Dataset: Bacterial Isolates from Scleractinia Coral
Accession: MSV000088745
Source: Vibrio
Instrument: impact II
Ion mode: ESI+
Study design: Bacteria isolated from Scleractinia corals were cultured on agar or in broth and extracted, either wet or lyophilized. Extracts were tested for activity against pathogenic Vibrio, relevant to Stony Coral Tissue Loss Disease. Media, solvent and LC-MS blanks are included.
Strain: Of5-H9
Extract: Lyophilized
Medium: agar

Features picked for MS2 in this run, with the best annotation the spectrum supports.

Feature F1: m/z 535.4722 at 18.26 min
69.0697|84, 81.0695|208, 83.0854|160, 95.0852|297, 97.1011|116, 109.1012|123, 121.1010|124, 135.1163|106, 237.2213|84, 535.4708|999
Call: The ion is C34H63O4+. Likely class: Glycerolipids. Confidence 0.99.
Annotated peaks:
  69.0697: C5H9+
  81.0695: C6H9+
  83.0854: C6H11+
  95.0852: C7H11+
  97.1011: C7H13+
  109.1012: C8H13+
  135.1163: C10H15+
  237.2213: C16H29O+
  535.4708: C34H63O4+ (precursor)

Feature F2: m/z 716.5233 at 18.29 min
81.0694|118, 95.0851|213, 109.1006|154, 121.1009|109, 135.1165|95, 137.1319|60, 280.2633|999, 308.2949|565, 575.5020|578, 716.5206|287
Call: phosphatidylethanolamine; PE 34:2; C39H74NO8P; [M+H]+. Only the total of carbons and double bonds is known.
Annotated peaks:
  81.0694: C6H9+
  95.0851: C7H11+
  109.1006: C8H13+
  135.1165: C10H15+
  137.1319: C10H17+
  280.2633: C18H34NO+
  308.2949: C20H38NO+
  575.5020: C37H67O4+
  716.5206: C39H75NO8P+ (precursor)

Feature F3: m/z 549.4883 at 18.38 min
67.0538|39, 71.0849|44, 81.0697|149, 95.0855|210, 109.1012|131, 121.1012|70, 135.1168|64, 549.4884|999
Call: Tentative composition C35H65O4+. Confidence 0.66.
Annotated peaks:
  67.0538: C5H7+
  71.0849: C5H11+
  81.0697: C6H9+
  95.0855: C7H11+
  109.1012: C8H13+
  135.1168: C10H15+
  549.4884: C35H65O4+ (precursor)
